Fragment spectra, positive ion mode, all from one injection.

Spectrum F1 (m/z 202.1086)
# vs [over 70%]
161.082 [C8H9N4+ loss of C2H3N]
# s [30 to 70%]
202.108 [precursor]
# m [10 to 30%]
120.056 [C6H6N3+ loss of C4H6N2] / 162.088 / 179.093
# w [up to 10%]
79.030 / 93.045 [C5H5N2+] / 95.061 [C5H7N2+] / 119.061 / 121.064 / 122.072 [C6H8N3+ loss of C4H4N2] / 134.071 [C7H8N3+ loss of C3H4N2] / 135.066 [C6H7N4+ loss of C4H5N] / 136.087 [C7H10N3+ loss of C3H2N2] / 160.086 / 162.077 / 163.097 [C8H11N4+ loss of C2HN] / 175.098 [C9H11N4+ loss of HCN]
Annotation?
Composition C10H12N5+; not identified further. Confidence 0.99. RT = 10.7 min

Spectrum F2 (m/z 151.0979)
# vs [over 70%]
111.079 / 151.098 [precursor]
# s [30 to 70%]
110.072 [C5H8N3+ loss of C2H3N]
# m [10 to 30%]
83.061 [C4H7N2+ loss of C3H4N2] / 95.061 [C5H7N2+ loss of C2H4N2] / 109.076 [C6H9N2+ loss of CH2N2] / 111.091 [C6H11N2+ loss of CN2] / 112.088 [C5H10N3+ loss of C2HN] / 124.087 [C6H10N3+ loss of HCN] / 134.071 [C7H8N3+ loss of NH3]
# w [up to 10%]
82.066 [C5H8N+ loss of C2H3N3] / 84.056 [C3H6N3+ loss of C4H5N] / 85.077 [C4H9N2+ loss of C3H2N2] / 93.045 [C5H5N2+ loss of C2H6N2] / 97.076 [C5H9N2+ loss of C2H2N2] / 122.071 [C6H8N3+ loss of CH3N] / 135.092 / 136.087
Which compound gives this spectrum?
Composition C7H11N4+; not identified further. Confidence 0.99. RT = 10.7 min

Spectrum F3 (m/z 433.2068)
# vs [over 70%]
155.070
# s [30 to 70%]
433.206 [precursor]
# m [10 to 30%]
111.044 [C6H7O2+] / 156.074 / 173.081 [C8H13O4+] / 217.107 [C10H17O5+]
# w [up to 10%]
83.050 [C5H7O+] / 127.075 [C7H11O2+] / 129.055 [C6H9O3+] / 389.180 [C18H29O9+ loss of C2H4O]
Annotation?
Composition C20H33O10+; not identified further. Confidence 0.94. RT = 11.3 min

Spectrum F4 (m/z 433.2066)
# vs [over 70%]
155.070
# s [30 to 70%]
433.206 [precursor]
# m [10 to 30%]
111.044 [C6H7O2+] / 173.081 [C8H13O4+] / 217.107 [C10H17O5+]
# w [up to 10%]
83.050 [C5H7O+] / 127.075 [C7H11O2+] / 129.055 [C6H9O3+] / 156.074 / 389.180 [C18H29O9+ loss of C2H4O]
What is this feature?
Composition C20H33O10+; not identified further. Confidence 0.94. RT = 11.5 min

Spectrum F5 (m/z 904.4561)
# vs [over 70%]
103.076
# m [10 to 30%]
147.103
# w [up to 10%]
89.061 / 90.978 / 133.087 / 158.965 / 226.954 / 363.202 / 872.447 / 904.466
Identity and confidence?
No confident match or formula. RT = 10.8 min

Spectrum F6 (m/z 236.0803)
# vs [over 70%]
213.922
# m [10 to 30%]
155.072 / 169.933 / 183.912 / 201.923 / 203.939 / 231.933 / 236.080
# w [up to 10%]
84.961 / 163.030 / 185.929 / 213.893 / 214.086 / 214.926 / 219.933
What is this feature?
No confident match or formula. RT = 11.6 min

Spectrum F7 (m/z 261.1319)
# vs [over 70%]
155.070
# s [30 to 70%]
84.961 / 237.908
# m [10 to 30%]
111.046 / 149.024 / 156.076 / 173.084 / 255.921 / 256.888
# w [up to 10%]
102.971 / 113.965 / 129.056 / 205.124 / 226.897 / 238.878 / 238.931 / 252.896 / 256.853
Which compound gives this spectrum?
No confident match or formula. RT = 11.6 min

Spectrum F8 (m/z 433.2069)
# vs [over 70%]
155.070
# s [30 to 70%]
433.206 [precursor]
# m [10 to 30%]
111.044 [C6H7O2+] / 156.074 / 173.081 [C8H13O4+] / 217.107 [C10H17O5+]
# w [up to 10%]
83.050 [C5H7O+] / 127.075 [C7H11O2+] / 129.055 [C6H9O3+] / 389.180 [C18H29O9+ loss of C2H4O]
Annotation?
Composition C20H33O10+; not identified further. Confidence 0.94. RT = 11.1 min

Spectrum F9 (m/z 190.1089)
# vs [over 70%]
149.082 [C7H9N4+ loss of C2H3N]
# s [30 to 70%]
107.061 [C6H7N2+ loss of C3H5N3] / 148.087 [C8H10N3+ loss of CH2N2] / 190.109 [precursor]
# m [10 to 30%]
80.050 [C5H6N+] / 108.056 [C5H6N3+ loss of C4H6N2] / 109.076 [C6H9N2+ loss of C3H3N3] / 110.072 [C5H8N3+ loss of C4H4N2] / 111.080 / 122.072 [C6H8N3+ loss of C3H4N2] / 124.087 [C6H10N3+ loss of C3H2N2] / 150.089 [C7H10N4+•] / 150.102 [C8H12N3+ loss of CN2] / 151.097 [C7H11N4+ loss of C2HN] / 163.098 [C8H11N4+ loss of HCN] / 173.082 [C9H9N4+ loss of NH3]
# w [up to 10%]
81.045 [C4H5N2+] / 175.098
Which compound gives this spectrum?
Composition C9H12N5+; not identified further. Confidence 0.99. RT = 10.8 min

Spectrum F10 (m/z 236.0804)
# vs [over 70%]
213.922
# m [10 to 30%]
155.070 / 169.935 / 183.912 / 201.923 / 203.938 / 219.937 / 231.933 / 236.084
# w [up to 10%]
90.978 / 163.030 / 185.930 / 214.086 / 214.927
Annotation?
Not annotated. RT = 11.8 min

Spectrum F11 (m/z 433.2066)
# vs [over 70%]
155.070
# s [30 to 70%]
433.206 [precursor]
# m [10 to 30%]
111.044 [C6H7O2+] / 173.081 [C8H13O4+] / 217.107 [C10H17O5+]
# w [up to 10%]
83.050 [C5H7O+] / 127.075 / 129.055 [C6H9O3+] / 156.074 / 389.180 [C18H29O9+ loss of C2H4O]
Identity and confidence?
Composition C20H33O10+; not identified further. Confidence 0.94. RT = 11.9 min

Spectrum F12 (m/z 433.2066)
# vs [over 70%]
155.070
# s [30 to 70%]
433.206 [precursor]
# m [10 to 30%]
111.044 [C6H7O2+] / 173.081 [C8H13O4+] / 217.107 [C10H17O5+]
# w [up to 10%]
83.050 [C5H7O+] / 127.075 [C7H11O2+] / 129.055 [C6H9O3+] / 156.074 / 389.180 [C18H29O9+ loss of C2H4O]
What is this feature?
Composition C20H33O10+; not identified further. Confidence 0.94. RT = 11.6 min

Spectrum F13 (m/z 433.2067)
# vs [over 70%]
155.070
# s [30 to 70%]
433.206 [precursor]
# m [10 to 30%]
111.044 [C6H7O2+] / 156.074 / 173.081 [C8H13O4+] / 217.107 [C10H17O5+]
# w [up to 10%]
83.050 [C5H7O+] / 127.075 [C7H11O2+] / 129.055 [C6H9O3+] / 389.180 [C18H29O9+ loss of C2H4O]
Which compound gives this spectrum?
Composition C20H33O10+; not identified further. Confidence 0.94. RT = 11.8 min

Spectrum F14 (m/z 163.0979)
# vs [over 70%]
122.071 [C6H8N3+ loss of C2H3N] / 163.098 [precursor]
# s [30 to 70%]
81.045 [C4H5N2+ loss of C4H6N2] / 136.087 [C7H10N3+ loss of HCN]
# m [10 to 30%]
82.053 / 83.061 [C4H7N2+ loss of C4H4N2] / 95.061 [C5H7N2+ loss of C3H4N2] / 97.076 [C5H9N2+ loss of C3H2N2] / 113.964 / 121.076 [C7H9N2+ loss of CH2N2] / 123.079 [C6H9N3+•] / 124.087 [C6H10N3+ loss of C2HN] / 140.082 / 148.087
# w [up to 10%]
107.061 [C6H7N2+ loss of C2H4N2] / 120.056 [C6H6N3+ loss of C2H5N] / 131.974 / 146.071 [C8H8N3+ loss of NH3]
Annotation?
Composition C8H11N4+; not identified further. Confidence 1.00. RT = 10.8 min

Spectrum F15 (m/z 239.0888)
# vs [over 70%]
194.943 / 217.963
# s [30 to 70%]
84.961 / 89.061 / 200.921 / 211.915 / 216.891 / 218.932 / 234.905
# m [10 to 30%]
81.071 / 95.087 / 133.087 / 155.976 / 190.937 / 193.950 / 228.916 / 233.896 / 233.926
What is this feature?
No annotation. RT = 11.7 min

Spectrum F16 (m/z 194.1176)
# vs [over 70%]
194.117 [precursor]
# s [30 to 70%]
135.044 [C8H7O2+ loss of C3H9N]
# m [10 to 30%]
170.973 / 188.924
# w [up to 10%]
82.935 / 89.061 / 107.050 [C7H7O+ loss of C4H9NO] / 109.959 / 113.965 / 118.956 / 131.953 / 136.047 / 141.970 / 142.978 / 149.963 / 170.914 / 172.954 / 172.980
Which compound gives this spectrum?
Composition C11H16NO2+; not identified further. Confidence 0.90. RT = 11.9 min

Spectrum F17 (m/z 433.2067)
# vs [over 70%]
155.070
# s [30 to 70%]
433.206 [precursor]
# m [10 to 30%]
111.044 [C6H7O2+] / 173.081 [C8H13O4+] / 217.107 [C10H17O5+]
# w [up to 10%]
83.050 [C5H7O+] / 127.075 [C7H11O2+] / 129.055 [C6H9O3+] / 156.074 / 389.180 [C18H29O9+ loss of C2H4O]
What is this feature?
Composition C20H33O10+; not identified further. Confidence 0.94. RT = 11.8 min

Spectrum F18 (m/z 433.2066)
# vs [over 70%]
155.070
# s [30 to 70%]
433.206 [precursor]
# m [10 to 30%]
111.044 [C6H7O2+] / 173.081 [C8H13O4+] / 217.107 [C10H17O5+]
# w [up to 10%]
83.050 [C5H7O+] / 127.075 [C7H11O2+] / 129.055 [C6H9O3+] / 156.074 / 389.180 [C18H29O9+ loss of C2H4O]
What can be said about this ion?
Composition C20H33O10+; not identified further. Likely class: Carboxylic acids and derivatives. Confidence 0.94. RT = 11.7 min

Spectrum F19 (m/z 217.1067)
# vs [over 70%]
155.070 / 173.081 [C8H13O4+ loss of C2H4O] / 217.107 [precursor]
# s [30 to 70%]
111.044 [C6H7O2+]
# m [10 to 30%]
83.050 [C5H7O+] / 89.060 [C4H9O2+] / 101.060 [C5H9O2+] / 129.055 [C6H9O3+ loss of C4H8O2] / 156.074
# w [up to 10%]
84.960 / 85.066 / 87.045 / 112.049 / 127.077 / 172.954 / 174.084 / 190.966 / 199.097 [C10H15O4+ loss of H2O]
What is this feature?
Composition C10H17O5+; not identified further. Confidence 0.99. RT = 11.1 min

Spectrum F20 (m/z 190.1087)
# vs [over 70%]
149.082 [C7H9N4+ loss of C2H3N]
# s [30 to 70%]
148.087 [C8H10N3+ loss of CH2N2] / 190.108 [precursor]
# m [10 to 30%]
80.050 [C5H6N+] / 107.061 [C6H7N2+ loss of C3H5N3] / 108.056 [C5H6N3+ loss of C4H6N2] / 109.076 [C6H9N2+ loss of C3H3N3] / 110.072 [C5H8N3+ loss of C4H4N2] / 111.079 / 122.071 [C6H8N3+ loss of C3H4N2] / 124.087 [C6H10N3+ loss of C3H2N2] / 150.089 / 150.102 [C8H12N3+ loss of CN2] / 163.098 [C8H11N4+ loss of HCN] / 173.082 [C9H9N4+ loss of NH3]
# w [up to 10%]
81.045 [C4H5N2+] / 136.087 [C7H10N3+ loss of C2H2N2] / 151.097 [C7H11N4+ loss of C2HN]
Best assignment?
Composition C9H12N5+; not identified further. Confidence 0.97. RT = 10.7 min

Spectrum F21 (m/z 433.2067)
# vs [over 70%]
155.070
# s [30 to 70%]
433.206 [precursor]
# m [10 to 30%]
111.044 [C6H7O2+] / 173.081 [C8H13O4+] / 217.107 [C10H17O5+]
# w [up to 10%]
83.050 [C5H7O+] / 127.075 [C7H11O2+] / 129.055 [C6H9O3+] / 156.074 / 389.180 [C18H29O9+ loss of C2H4O]
What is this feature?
Composition C20H33O10+; not identified further. Likely class: Carboxylic acids and derivatives. Confidence 0.94. RT = 11.4 min

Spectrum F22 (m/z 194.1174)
# vs [over 70%]
194.117 [precursor]
# s [30 to 70%]
135.044 [C8H7O2+ loss of C3H9N]
# m [10 to 30%]
170.973
# w [up to 10%]
82.934 / 89.060 / 107.050 [C7H7O+ loss of C4H9NO] / 109.960 / 113.965 / 131.976 / 136.048 / 141.970 / 142.978 / 147.959 / 149.961 / 156.960 / 172.954 / 172.977 / 188.927
Annotation?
Composition C11H16NO2+; not identified further. Confidence 0.90. RT = 12.0 min

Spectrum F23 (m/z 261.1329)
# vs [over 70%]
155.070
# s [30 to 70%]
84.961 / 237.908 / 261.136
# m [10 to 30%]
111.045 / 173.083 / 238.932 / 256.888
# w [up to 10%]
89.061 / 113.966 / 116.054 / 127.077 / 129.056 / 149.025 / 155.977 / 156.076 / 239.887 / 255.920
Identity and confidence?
No confident match or formula. RT = 11.9 min

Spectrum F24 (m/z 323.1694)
# vs [over 70%]
217.107 [C10H17O5+]
# s [30 to 70%]
155.070 / 173.081 [C8H13O4+]
# m [10 to 30%]
111.045
# w [up to 10%]
101.061 / 141.943 / 148.888 / 159.970 / 218.113 / 242.097 / 261.136 / 264.877 / 300.852
Which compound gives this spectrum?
Composition C14H27O8+; not identified further. Confidence 0.98. RT = 11.5 min

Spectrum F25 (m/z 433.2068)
# vs [over 70%]
155.070
# s [30 to 70%]
433.206 [precursor]
# m [10 to 30%]
111.044 [C6H7O2+] / 173.081 [C8H13O4+] / 217.107 [C10H17O5+]
# w [up to 10%]
83.050 [C5H7O+] / 127.075 [C7H11O2+] / 129.055 [C6H9O3+] / 156.074 / 389.180 [C18H29O9+ loss of C2H4O]
Best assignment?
Composition C20H33O10+; not identified further. Confidence 0.94. RT = 11.0 min

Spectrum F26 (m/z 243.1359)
# vs [over 70%]
161.082 [C8H9N4+ loss of C4H6N2] / 202.109 [C10H12N5+ loss of C2H3N]
# s [30 to 70%]
220.119 / 243.136 [precursor]
# m [10 to 30%]
95.061 [C5H7N2+] / 107.967 / 110.072 [C5H8N3+] / 120.056 [C6H6N3+] / 134.071 [C7H8N3+] / 135.067 [C6H7N4+] / 136.089 / 149.082 [C7H9N4+ loss of C5H6N2] / 162.079 / 163.098 [C8H11N4+ loss of C4H4N2] / 175.100 / 179.092 / 201.114 [C11H13N4+ loss of CH2N2]
# w [up to 10%]
122.071 [C6H8N3+]
What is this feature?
Composition C12H15N6+; not identified further. This ion alone may not settle the call. Confidence 0.96. RT = 10.7 min

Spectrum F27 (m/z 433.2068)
# vs [over 70%]
155.070
# s [30 to 70%]
433.207 [precursor]
# m [10 to 30%]
111.044 [C6H7O2+] / 156.074 / 173.081 [C8H13O4+] / 217.107 [C10H17O5+]
# w [up to 10%]
83.050 [C5H7O+] / 127.075 [C7H11O2+] / 129.055 [C6H9O3+] / 389.180 [C18H29O9+ loss of C2H4O]
Annotation?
Composition C20H33O10+; not identified further. Likely class: Carboxylic acids and derivatives. Confidence 0.94. RT = 11.2 min

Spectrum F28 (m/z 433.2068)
# vs [over 70%]
155.070
# s [30 to 70%]
433.206 [precursor]
# m [10 to 30%]
111.044 [C6H7O2+] / 173.081 [C8H13O4+] / 217.107 [C10H17O5+]
# w [up to 10%]
83.050 [C5H7O+] / 127.075 [C7H11O2+] / 129.055 [C6H9O3+] / 156.074 / 389.180 [C18H29O9+ loss of C2H4O]
Identity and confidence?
Composition C20H33O10+; not identified further. Confidence 0.94. RT = 10.9 min

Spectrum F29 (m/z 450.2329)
# vs [over 70%]
155.070 / 433.206 [C20H33O10+ loss of NH3]
# m [10 to 30%]
111.044 [C6H7O2+] / 173.081 [C8H13O4+] / 217.110 [C13H15NO2+•] / 389.180 [C18H29O9+ loss of C2H7NO] / 434.209
# w [up to 10%]
83.050 / 129.056 / 156.074 / 261.138 / 433.150 / 435.219
Which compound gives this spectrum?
Composition C20H36NO10+; not identified further. Likely class: Carboxylic acids and derivatives. Confidence 0.99. RT = 11.6 min

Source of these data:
Organism: Homo sapiens
Acquired on: Q Exactive
Study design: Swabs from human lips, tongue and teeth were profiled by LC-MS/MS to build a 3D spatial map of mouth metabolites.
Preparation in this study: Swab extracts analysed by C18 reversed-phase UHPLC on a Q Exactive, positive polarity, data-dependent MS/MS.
Material: mouth swab
Method: C18 RP-UHPLC, Q Exactive, positive mode
Dataset: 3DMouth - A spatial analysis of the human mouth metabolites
Keywords: Human, Swab, Mouth, Teeth
